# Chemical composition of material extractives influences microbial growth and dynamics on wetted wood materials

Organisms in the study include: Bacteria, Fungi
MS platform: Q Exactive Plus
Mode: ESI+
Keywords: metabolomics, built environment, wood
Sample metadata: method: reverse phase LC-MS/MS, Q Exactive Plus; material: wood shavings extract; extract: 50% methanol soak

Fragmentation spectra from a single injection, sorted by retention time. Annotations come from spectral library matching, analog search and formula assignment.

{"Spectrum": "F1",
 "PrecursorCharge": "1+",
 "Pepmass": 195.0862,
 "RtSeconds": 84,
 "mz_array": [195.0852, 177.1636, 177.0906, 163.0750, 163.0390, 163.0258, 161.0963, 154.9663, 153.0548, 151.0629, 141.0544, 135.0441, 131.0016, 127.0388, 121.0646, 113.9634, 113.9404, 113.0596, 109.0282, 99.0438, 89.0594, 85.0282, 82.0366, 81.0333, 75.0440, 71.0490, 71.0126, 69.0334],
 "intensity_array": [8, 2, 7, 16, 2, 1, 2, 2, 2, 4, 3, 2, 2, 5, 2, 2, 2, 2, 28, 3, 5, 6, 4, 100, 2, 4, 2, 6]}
Likely formula C7H14O6 ([M+H]+, ion C7H15O6+). Class: Organooxygen compounds.
Ranked candidates for C7H14O6 [M+H]+: Quebrachitol, COC1C(O)C(O)C(O)C(O)C1O, p=0.30; not listed, p=0.70

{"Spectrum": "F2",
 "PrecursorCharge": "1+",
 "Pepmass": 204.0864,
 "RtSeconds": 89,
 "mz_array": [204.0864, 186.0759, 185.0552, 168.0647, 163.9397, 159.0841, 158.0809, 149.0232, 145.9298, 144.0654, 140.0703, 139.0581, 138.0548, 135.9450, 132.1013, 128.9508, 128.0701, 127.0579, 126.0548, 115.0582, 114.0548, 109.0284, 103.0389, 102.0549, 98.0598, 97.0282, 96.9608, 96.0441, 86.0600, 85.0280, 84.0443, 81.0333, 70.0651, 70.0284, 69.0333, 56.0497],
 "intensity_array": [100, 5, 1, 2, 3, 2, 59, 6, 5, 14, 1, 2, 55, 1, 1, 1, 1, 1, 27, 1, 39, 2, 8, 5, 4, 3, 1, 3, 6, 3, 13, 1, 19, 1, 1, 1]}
The ion is C8H14NO5+. Class: Carboxylic acids and derivatives.
Ranked candidates for C8H13NO5 [M+H]+: 1-(3-carboxy-3-hydroxypropyl)azetidine-2-carboxylic acid, O=C(O)C(O)CCN1CCC1C(=O)O, p=0.36; not listed, p=0.64

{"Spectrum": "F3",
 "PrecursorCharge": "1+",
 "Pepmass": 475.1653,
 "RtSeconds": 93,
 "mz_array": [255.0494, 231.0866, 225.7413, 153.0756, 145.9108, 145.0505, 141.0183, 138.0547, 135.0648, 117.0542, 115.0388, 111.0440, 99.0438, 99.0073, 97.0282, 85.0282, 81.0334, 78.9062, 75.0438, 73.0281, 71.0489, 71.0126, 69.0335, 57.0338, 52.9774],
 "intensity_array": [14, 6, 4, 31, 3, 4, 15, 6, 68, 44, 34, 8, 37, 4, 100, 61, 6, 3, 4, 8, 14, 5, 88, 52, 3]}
The ion is C17H31O15+.

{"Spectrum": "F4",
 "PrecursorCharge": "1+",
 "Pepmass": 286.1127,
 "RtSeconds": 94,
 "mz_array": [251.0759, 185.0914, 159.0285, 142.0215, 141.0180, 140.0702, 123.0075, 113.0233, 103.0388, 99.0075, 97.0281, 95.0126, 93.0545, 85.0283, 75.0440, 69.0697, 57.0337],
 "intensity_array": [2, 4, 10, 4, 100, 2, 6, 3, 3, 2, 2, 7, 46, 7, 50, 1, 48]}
Likely formula C9H16O9 ([M+NH4]+, ion C9H20NO9+).

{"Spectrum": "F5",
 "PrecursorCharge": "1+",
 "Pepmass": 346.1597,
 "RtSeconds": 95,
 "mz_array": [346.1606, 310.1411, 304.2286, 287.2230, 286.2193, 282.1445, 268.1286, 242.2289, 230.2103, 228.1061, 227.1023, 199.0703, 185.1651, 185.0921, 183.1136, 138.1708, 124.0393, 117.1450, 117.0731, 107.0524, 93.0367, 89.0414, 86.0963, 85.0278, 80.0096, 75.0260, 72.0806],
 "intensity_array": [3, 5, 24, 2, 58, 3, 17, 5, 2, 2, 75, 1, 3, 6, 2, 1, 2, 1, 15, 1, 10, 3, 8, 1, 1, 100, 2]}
No annotation.

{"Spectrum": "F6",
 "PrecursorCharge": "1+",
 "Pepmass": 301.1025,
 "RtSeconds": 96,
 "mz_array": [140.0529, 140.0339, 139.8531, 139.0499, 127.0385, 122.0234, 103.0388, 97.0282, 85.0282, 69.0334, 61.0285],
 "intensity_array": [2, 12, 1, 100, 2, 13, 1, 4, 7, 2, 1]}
Likely formula C12H16N2O7 ([M+H]+, ion C12H17N2O7+).

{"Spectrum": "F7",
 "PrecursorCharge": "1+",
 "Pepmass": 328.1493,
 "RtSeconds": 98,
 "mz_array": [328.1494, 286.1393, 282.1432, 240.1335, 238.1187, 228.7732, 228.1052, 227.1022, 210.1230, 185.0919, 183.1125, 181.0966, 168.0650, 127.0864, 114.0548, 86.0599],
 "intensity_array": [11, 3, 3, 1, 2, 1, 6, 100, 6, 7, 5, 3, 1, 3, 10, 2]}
The ion is C14H22N3O6+. Class: Carboxylic acids and derivatives.

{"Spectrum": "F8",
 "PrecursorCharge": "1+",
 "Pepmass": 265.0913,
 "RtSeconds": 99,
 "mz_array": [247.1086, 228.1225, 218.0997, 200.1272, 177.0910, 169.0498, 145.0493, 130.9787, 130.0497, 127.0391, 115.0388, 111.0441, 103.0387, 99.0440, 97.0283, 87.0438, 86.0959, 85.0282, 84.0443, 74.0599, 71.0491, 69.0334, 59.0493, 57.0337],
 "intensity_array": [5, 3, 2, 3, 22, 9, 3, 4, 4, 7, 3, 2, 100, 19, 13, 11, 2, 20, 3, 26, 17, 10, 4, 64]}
The ion is C10H17O8+.

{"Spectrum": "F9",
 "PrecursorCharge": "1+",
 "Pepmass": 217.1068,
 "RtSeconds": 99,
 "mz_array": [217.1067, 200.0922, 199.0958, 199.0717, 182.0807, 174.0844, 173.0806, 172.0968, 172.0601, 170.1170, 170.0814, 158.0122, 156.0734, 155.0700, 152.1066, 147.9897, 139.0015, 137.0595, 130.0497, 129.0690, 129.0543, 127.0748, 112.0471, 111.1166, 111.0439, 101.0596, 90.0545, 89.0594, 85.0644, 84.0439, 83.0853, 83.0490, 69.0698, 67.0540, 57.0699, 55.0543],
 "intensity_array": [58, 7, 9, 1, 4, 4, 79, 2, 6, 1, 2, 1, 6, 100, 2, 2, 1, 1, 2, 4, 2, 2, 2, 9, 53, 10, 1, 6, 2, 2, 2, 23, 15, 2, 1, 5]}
The ion is C10H17O5+.

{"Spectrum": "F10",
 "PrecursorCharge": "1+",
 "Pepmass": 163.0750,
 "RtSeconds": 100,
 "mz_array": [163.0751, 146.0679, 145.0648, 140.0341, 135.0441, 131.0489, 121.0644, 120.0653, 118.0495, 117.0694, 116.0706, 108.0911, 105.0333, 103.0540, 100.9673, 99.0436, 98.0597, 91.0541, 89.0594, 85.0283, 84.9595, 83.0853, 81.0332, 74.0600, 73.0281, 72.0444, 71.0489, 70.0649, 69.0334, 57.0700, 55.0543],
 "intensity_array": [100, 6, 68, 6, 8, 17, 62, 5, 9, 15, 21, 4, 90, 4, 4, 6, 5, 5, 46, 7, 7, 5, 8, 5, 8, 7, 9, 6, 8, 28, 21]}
The ion is C10H11O2+.

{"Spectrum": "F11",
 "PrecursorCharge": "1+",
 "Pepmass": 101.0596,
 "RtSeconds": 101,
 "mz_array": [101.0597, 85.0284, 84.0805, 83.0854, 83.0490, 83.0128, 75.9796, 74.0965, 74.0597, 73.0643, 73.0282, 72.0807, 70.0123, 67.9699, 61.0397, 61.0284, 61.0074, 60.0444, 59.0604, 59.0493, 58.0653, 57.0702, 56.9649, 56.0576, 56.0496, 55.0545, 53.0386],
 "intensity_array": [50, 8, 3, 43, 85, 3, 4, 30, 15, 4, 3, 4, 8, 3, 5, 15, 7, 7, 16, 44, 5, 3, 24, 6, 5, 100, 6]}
The ion is C5H9O2+. Possibly formed in the source.

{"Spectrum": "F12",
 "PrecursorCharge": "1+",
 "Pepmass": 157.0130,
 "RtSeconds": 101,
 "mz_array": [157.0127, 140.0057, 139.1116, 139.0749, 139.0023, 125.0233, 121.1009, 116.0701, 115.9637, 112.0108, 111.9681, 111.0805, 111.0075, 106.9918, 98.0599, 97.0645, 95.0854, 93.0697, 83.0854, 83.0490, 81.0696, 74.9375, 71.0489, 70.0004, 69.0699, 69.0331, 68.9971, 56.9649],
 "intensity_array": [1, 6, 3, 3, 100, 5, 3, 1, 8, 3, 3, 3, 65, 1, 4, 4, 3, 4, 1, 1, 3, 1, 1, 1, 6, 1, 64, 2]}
The ion is C6H5O5+. Possibly formed in the source.

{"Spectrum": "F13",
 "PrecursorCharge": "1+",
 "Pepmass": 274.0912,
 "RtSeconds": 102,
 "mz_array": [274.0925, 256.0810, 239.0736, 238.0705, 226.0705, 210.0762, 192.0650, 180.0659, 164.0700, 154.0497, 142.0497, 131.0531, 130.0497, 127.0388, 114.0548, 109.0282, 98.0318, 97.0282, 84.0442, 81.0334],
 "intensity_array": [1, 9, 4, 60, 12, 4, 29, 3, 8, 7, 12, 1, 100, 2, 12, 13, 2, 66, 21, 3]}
The ion is C11H16NO7+. Class: Carboxylic acids and derivatives.
Ranked candidates for C11H17NO8 [M+H-H2O]+: N-Fructosyl pyroglutamate, O=C(O)C1CCC(=O)N1CC1(O)OC(CO)C(O)C1O, p=0.12; O=C(O)C1CCC(=O)N1CC1(O)OCC(O)C(O)C1O, p=0.07; O=C(CN1C(=O)CCC1C(=O)O)C(O)C(O)C(O)CO, p=0.04; not listed, p=0.77

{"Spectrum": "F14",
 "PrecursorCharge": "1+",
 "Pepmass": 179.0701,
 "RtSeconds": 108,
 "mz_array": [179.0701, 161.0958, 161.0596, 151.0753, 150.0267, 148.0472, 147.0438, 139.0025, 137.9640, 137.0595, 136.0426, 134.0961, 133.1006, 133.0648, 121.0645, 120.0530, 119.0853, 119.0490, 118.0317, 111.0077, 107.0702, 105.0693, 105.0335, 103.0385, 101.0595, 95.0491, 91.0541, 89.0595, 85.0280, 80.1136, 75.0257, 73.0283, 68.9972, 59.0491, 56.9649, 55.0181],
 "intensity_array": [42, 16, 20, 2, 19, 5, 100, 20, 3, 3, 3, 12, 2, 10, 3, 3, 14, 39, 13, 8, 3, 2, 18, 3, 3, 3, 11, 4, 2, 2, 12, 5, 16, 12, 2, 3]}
Likely formula C10H10O3 ([M+H]+, ion C10H11O3+).
Ranked candidates for C10H10O3 [M+H]+: Methyl 4-hydroxycinnamate, COC(=O)C=Cc1ccc(O)cc1, p=0.25; methyl 3-formylbicyclo[2.2.1]hepta-2,5-diene-2-carboxylate, COC(=O)C1=C(C=O)C2C=CC1C2, p=0.04; 3-(3-hydroxy-4-methoxyphenyl)prop-2-enal, COc1ccc(C=CC=O)cc1O, p=0.04; not listed, p=0.67

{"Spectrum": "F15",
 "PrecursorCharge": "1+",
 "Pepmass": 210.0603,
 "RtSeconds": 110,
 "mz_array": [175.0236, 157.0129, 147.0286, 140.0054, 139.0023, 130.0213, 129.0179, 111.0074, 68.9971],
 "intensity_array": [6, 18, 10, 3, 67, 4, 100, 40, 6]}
Putatively Citric acid (C6H8O7, [M+NH4]+): O=C(O)CC(O)(CC(=O)O)C(=O)O. Belongs to Organic acids and derivatives > Carboxylic acids and derivatives.

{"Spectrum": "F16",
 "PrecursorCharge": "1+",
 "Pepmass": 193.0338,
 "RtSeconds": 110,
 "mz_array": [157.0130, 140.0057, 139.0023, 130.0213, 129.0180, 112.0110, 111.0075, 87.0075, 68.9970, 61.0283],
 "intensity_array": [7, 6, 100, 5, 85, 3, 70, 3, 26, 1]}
C6H8O7, seen as [M+H]+. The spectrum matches Citric acid, O=C(O)CC(O)(CC(=O)O)C(=O)O (MSI level 2). Compound class: Organic acids and derivatives > Carboxylic acids and derivatives.

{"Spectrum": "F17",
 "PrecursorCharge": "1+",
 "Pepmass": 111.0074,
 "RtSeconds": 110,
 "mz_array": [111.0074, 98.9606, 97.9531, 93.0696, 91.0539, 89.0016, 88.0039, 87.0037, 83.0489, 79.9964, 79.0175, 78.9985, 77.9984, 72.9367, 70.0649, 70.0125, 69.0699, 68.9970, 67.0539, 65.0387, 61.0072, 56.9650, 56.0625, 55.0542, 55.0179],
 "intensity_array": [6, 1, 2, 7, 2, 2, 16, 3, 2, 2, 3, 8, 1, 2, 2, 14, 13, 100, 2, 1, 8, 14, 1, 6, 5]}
The ion is C5H3O3+. Possibly formed in the source.

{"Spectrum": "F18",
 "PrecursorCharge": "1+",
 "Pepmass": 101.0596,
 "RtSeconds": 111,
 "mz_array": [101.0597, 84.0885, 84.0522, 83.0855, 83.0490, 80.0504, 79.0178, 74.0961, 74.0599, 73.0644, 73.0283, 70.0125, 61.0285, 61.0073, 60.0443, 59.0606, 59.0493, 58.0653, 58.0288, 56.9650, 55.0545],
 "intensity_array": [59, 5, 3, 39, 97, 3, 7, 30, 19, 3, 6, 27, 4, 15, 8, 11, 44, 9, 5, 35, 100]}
The ion is C5H9O2+. Possibly formed in the source.
